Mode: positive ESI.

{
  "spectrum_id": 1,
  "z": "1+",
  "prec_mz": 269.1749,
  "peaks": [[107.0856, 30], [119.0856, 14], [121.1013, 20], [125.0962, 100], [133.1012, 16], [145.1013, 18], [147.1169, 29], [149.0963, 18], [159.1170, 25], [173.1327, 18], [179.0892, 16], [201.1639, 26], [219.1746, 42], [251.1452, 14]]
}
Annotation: Ion formula C15H25O4+; adduct and structure open. Observed at 7.8 min.
Peak assignments: 107.0856 = C8H11+; 119.0856 = C9H11+; 125.0962 = C8H13O+; 145.1013 = C11H13+; 147.1169 = C11H15+; 159.1170 = C12H15+; 173.1327 = C13H17+ (C2H8O4 lost)

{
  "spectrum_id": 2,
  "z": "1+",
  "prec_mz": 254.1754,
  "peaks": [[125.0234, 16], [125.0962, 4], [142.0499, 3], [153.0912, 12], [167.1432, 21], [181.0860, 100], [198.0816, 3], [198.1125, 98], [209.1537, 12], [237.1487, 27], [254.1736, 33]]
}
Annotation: Ion formula C14H24NO3+; adduct and structure open. Observed at 7.8 min.
Peak assignments: 125.0234 = C6H5O3+; 153.0912 = C9H13O2+; 167.1432 = C11H19O+ (C3H5NO2 lost); 181.0860 = C10H13O3+ (C4H11N lost); 198.1125 = C10H16NO3+ (C4H8 lost); 209.1537 = C13H21O2+ (CH3NO lost); 237.1487 = C14H21O3+ (NH3 lost); 254.1736 = C14H24NO3+ (precursor)

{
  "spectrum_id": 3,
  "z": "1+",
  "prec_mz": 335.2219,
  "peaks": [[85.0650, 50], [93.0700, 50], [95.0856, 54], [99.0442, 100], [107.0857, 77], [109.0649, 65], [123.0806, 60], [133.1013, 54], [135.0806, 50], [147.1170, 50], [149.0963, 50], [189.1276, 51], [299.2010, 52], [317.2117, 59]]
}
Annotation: Ion formula C20H31O4+; adduct and structure open. Observed at 7.9 min.
Peak assignments: 85.0650 = C5H9O+; 93.0700 = C7H9+; 95.0856 = C7H11+; 99.0442 = C5H7O2+; 107.0857 = C8H11+; 109.0649 = C7H9O+; 147.1170 = C11H15+; 189.1276 = C13H17O+; 299.2010 = C20H27O2+ (2 H2O lost); 317.2117 = C20H29O3+ (H2O lost)

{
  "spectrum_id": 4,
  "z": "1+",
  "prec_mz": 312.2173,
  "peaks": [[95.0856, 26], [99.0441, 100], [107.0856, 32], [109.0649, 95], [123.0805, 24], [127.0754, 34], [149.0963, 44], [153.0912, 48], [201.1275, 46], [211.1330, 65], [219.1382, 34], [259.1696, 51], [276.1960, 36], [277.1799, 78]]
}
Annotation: Ion formula C17H30NO4+; adduct and structure open. Observed at 7.9 min.
Peak assignments: 95.0856 = C7H11+; 99.0441 = C5H7O2+; 107.0856 = C8H11+; 109.0649 = C7H9O+; 127.0754 = C7H11O2+; 153.0912 = C9H13O2+; 201.1275 = C14H17O+; 211.1330 = C12H19O3+; 219.1382 = C14H19O2+ (C3H11NO2 lost); 259.1696 = C17H23O2+ (2 H2O + NH3 lost); 276.1960 = C17H26NO2+ (2 H2O lost); 277.1799 = C17H25O3+ (H2O + NH3 lost)

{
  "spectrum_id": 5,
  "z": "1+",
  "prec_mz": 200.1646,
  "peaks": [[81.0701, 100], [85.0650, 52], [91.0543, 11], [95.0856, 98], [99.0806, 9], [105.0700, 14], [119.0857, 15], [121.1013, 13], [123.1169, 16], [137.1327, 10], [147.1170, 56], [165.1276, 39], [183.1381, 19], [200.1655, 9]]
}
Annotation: Ion formula C11H22NO2+; adduct and structure open. Observed at 7.9 min.
Peak assignments: 81.0701 = C6H9+; 85.0650 = C5H9O+; 91.0543 = C7H7+; 95.0856 = C7H11+; 99.0806 = C6H11O+; 105.0700 = C8H9+ (C3H13NO2 lost); 119.0857 = C9H11+ (C2H11NO2 lost); 123.1169 = C9H15+ (C2H7NO2 lost); 137.1327 = C10H17+ (CH5NO2 lost); 147.1170 = C11H15+ (2 H2O + NH3 lost); 165.1276 = C11H17O+ (H2O + NH3 lost); 183.1381 = C11H19O2+ (NH3 lost); 200.1655 = C11H22NO2+ (precursor)

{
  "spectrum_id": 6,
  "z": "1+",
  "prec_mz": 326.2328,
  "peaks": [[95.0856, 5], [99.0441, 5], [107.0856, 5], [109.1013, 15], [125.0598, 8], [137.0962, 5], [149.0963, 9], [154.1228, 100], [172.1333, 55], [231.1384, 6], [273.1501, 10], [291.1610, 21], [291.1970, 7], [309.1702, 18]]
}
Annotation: Ion formula C18H32NO4+; adduct and structure open. Observed at 7.9 min.
Peak assignments: 95.0856 = C7H11+; 99.0441 = C5H7O2+; 107.0856 = C8H11+; 109.1013 = C8H13+; 125.0598 = C7H9O2+; 137.0962 = C9H13O+; 154.1228 = C9H16NO+; 172.1333 = C9H18NO2+; 231.1384 = C15H19O2+ (C3H13NO2 lost)

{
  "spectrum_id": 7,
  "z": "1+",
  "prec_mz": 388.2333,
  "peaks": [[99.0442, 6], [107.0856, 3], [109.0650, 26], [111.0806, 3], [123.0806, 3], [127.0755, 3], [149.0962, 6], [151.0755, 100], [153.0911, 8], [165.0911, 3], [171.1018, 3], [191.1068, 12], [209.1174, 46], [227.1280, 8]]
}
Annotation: C19H34NO7+; most likely C19H30O7 as [M+NH4]+. No structure assigned. Observed at 7.9 min.
Peak assignments: 99.0442 = C5H7O2+; 109.0650 = C7H9O+; 151.0755 = C9H11O2+; 153.0911 = C9H13O2+; 191.1068 = C12H15O2+; 209.1174 = C12H17O3+; 227.1280 = C12H19O4+

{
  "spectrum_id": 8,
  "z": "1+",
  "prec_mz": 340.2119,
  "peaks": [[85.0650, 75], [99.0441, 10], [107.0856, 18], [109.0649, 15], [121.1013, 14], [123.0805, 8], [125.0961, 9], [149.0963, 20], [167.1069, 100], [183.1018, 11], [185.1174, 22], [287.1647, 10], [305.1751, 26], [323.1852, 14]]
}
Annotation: Ion formula C18H30NO5+; adduct and structure open. Observed at 8.0 min.
Peak assignments: 85.0650 = C5H9O+; 99.0441 = C5H7O2+; 107.0856 = C8H11+; 109.0649 = C7H9O+; 125.0961 = C8H13O+; 167.1069 = C10H15O2+; 183.1018 = C10H15O3+; 185.1174 = C10H17O3+; 287.1647 = C18H23O3+ (2 H2O + NH3 lost); 305.1751 = C18H25O4+ (H2O + NH3 lost); 323.1852 = C18H27O5+ (NH3 lost)

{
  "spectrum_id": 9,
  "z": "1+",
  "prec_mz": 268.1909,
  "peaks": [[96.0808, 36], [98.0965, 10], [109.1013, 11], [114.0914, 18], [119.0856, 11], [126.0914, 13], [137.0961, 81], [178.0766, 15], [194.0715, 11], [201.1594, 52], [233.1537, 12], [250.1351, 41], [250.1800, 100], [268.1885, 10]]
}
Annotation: Ion formula C15H26NO3+; adduct and structure open. Observed at 8.0 min.
Possible structures for C15H25NO3 [M+H]+ (probability): 2-[1-[(2-oxoazepan-1-yl)methyl]cyclohexyl]acetic acid, O=C(O)CC1(CN2CCCCCC2=O)CCCCC1 (0.24); other (0.76)
Peak assignments: 96.0808 = C6H10N+; 98.0965 = C6H12N+; 109.1013 = C8H13+; 114.0914 = C6H12NO+; 119.0856 = C9H11+; 126.0914 = C7H12NO+; 137.0961 = C9H13O+; 233.1537 = C15H21O2+ (H2O + NH3 lost); 250.1800 = C15H24NO2+ (H2O lost); 268.1885 = C15H26NO3+ (precursor)

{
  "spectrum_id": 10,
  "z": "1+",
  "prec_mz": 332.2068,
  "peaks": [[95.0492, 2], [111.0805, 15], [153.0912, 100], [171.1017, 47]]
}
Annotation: Ion formula C16H30NO6+; adduct and structure open. Observed at 8.0 min.
Peak assignments: 111.0805 = C7H11O+; 153.0912 = C9H13O2+; 171.1017 = C9H15O3+

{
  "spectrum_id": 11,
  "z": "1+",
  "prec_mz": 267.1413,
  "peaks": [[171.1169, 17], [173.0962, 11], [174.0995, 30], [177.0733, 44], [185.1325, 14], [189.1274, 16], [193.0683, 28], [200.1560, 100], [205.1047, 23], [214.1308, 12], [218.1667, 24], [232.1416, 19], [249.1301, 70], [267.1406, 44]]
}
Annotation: Ion formula C15H23O2S+; adduct and structure open. Observed at 8.0 min.
Peak assignments: 171.1169 = C13H15+ (C2H8O2S lost); 173.0962 = C12H13O+ (C3H10OS lost); 177.0733 = C11H13S+ (C4H10O2 lost); 185.1325 = C14H17+ (CH6O2S lost); 189.1274 = C13H17O+ (C2H6OS lost); 193.0683 = C11H13OS+ (C4H10O lost); 200.1560 = C15H20+•; 205.1047 = C13H17S+ (C2H6O2 lost); 218.1667 = C15H22O+•; 249.1301 = C15H21OS+ (H2O lost); 267.1406 = C15H23O2S+ (precursor)

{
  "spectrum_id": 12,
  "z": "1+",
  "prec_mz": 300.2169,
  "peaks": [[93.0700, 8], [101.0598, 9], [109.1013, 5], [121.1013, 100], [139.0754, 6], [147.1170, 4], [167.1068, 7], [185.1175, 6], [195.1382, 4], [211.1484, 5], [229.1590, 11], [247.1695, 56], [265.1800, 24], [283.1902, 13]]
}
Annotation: Ion formula C16H30NO4+; adduct and structure open. Observed at 8.1 min.
Peak assignments: 93.0700 = C7H9+; 101.0598 = C5H9O2+; 109.1013 = C8H13+; 139.0754 = C8H11O2+; 167.1068 = C10H15O2+; 185.1175 = C10H17O3+; 211.1484 = C16H19+ (H11NO4 lost); 229.1590 = C16H21O+ (H9NO3 lost); 247.1695 = C16H23O2+ (2 H2O + NH3 lost); 265.1800 = C16H25O3+ (H2O + NH3 lost); 283.1902 = C16H27O4+ (NH3 lost)

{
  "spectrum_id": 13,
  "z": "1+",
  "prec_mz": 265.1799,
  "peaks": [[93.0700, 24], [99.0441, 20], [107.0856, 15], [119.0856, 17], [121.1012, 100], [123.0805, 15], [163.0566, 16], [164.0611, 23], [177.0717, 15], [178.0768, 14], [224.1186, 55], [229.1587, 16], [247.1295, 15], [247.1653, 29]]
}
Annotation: Ion formula C16H25O3+; adduct and structure open. Observed at 8.1 min.
Peak assignments: 93.0700 = C7H9+; 99.0441 = C5H7O2+; 107.0856 = C8H11+; 119.0856 = C9H11+; 229.1587 = C16H21O+ (2 H2O lost)

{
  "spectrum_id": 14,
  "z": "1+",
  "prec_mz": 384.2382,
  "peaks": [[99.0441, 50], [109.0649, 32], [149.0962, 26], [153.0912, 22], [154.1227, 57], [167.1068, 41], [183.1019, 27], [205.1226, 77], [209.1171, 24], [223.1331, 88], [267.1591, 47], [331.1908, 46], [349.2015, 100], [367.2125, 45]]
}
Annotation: Ion formula C20H34NO6+; adduct and structure open. Observed at 8.1 min.
Peak assignments: 99.0441 = C5H7O2+; 109.0649 = C7H9O+; 153.0912 = C9H13O2+; 154.1227 = C9H16NO+; 167.1068 = C10H15O2+; 183.1019 = C10H15O3+; 205.1226 = C13H17O2+; 209.1171 = C12H17O3+; 223.1331 = C13H19O3+; 267.1591 = C15H23O4+; 331.1908 = C20H27O4+ (2 H2O + NH3 lost); 349.2015 = C20H29O5+ (H2O + NH3 lost); 367.2125 = C20H31O6+ (NH3 lost)

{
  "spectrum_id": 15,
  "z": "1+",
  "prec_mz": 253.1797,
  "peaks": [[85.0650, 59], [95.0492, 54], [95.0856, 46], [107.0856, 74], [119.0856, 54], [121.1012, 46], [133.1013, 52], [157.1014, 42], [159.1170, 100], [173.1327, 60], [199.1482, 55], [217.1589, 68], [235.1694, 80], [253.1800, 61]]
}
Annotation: Ion formula C15H25O3+; adduct and structure open. Observed at 8.1 min.
Peak assignments: 85.0650 = C5H9O+; 95.0492 = C6H7O+; 95.0856 = C7H11+; 107.0856 = C8H11+; 119.0856 = C9H11+; 157.1014 = C12H13+ (C3H12O3 lost); 159.1170 = C12H15+ (C3H10O3 lost); 173.1327 = C13H17+ (C2H8O3 lost); 199.1482 = C15H19+ (3 H2O lost); 217.1589 = C15H21O+ (2 H2O lost); 235.1694 = C15H23O2+ (H2O lost); 253.1800 = C15H25O3+ (precursor)

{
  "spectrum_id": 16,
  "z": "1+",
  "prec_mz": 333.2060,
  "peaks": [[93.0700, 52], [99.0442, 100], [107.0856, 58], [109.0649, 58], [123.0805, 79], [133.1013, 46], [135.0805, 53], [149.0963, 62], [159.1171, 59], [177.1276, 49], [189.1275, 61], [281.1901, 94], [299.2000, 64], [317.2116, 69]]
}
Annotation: Ion formula C20H29O4+; adduct and structure open. Observed at 8.1 min.
Peak assignments: 93.0700 = C7H9+; 99.0442 = C5H7O2+; 107.0856 = C8H11+; 109.0649 = C7H9O+; 159.1171 = C12H15+; 177.1276 = C12H17O+; 189.1275 = C13H17O+

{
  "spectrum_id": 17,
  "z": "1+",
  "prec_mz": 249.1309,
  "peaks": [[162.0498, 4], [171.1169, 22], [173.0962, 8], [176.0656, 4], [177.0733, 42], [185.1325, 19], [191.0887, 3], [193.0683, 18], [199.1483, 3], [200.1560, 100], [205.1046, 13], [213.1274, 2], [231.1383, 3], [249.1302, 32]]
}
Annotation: Ion formula probably C15H21OS+. Observed at 8.1 min.
Peak assignments: 171.1169 = C13H15+ (C2H6OS lost); 173.0962 = C12H13O+ (C3H8S lost); 177.0733 = C11H13S+ (C4H8O lost); 185.1325 = C14H17+ (CH4OS lost); 193.0683 = C11H13OS+ (C4H8 lost); 200.1560 = C15H20+•; 205.1046 = C13H17S+ (C2H4O lost); 249.1302 = C15H21OS+ (precursor)

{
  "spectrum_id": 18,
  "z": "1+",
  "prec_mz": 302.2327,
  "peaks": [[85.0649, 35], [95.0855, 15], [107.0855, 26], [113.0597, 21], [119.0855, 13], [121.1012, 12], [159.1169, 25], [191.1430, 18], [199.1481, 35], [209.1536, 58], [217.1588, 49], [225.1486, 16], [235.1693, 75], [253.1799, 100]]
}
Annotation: Ion formula C16H32NO4+; adduct and structure open. Observed at 8.1 min.
Peak assignments: 85.0649 = C5H9O+; 95.0855 = C7H11+; 107.0855 = C8H11+; 113.0597 = C6H9O2+; 119.0855 = C9H11+; 159.1169 = C12H15+; 191.1430 = C13H19O+; 199.1481 = C15H19+; 209.1536 = C13H21O2+ (C3H11NO2 lost); 217.1588 = C15H21O+ (CH11NO3 lost); 225.1486 = C13H21O3+ (C3H11NO lost); 235.1693 = C15H23O2+ (CH9NO2 lost); 253.1799 = C15H25O3+ (CH7NO lost)

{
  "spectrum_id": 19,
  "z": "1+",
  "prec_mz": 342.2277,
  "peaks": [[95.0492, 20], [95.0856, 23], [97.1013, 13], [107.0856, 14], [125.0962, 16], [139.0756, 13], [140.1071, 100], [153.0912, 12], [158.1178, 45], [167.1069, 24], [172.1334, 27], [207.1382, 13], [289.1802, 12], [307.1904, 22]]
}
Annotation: Ion formula C18H32NO5+; adduct and structure open. Observed at 8.2 min.
Peak assignments: 95.0492 = C6H7O+; 95.0856 = C7H11+; 97.1013 = C7H13+; 107.0856 = C8H11+; 125.0962 = C8H13O+; 139.0756 = C8H11O2+; 140.1071 = C8H14NO+; 153.0912 = C9H13O2+; 158.1178 = C8H16NO2+; 167.1069 = C10H15O2+; 172.1334 = C9H18NO2+; 207.1382 = C13H19O2+; 289.1802 = C18H25O3+ (2 H2O + NH3 lost); 307.1904 = C18H27O4+ (H2O + NH3 lost)

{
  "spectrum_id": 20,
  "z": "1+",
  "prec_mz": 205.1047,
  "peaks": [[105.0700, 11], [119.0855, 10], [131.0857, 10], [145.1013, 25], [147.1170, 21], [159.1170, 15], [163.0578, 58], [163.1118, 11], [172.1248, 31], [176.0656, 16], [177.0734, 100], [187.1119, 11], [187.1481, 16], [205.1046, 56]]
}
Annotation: Ion formula C13H17S+; adduct and structure open. Observed at 8.2 min.
Peak assignments: 105.0700 = C8H9+; 119.0855 = C9H11+ (C4H6S lost); 131.0857 = C10H11+ (C3H6S lost); 145.1013 = C11H13+ (C2H4S lost); 147.1170 = C11H15+ (C2H2S lost); 159.1170 = C12H15+ (CH2S lost); 163.0578 = C10H11S+ (C3H6 lost); 172.1248 = C13H16+•; 176.0656 = C11H12S+•; 177.0734 = C11H13S+ (C2H4 lost); 205.1046 = C13H17S+ (precursor)

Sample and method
Source given for the study: environmental samples
Acquired on: Q Exactive
Study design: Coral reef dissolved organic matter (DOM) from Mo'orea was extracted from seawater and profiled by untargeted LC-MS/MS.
Material: seawater DOM (PPL extract)
Setting: coral reef, Mo'orea
Method: Q Exactive LC-MS/MS, PPL extract
Project: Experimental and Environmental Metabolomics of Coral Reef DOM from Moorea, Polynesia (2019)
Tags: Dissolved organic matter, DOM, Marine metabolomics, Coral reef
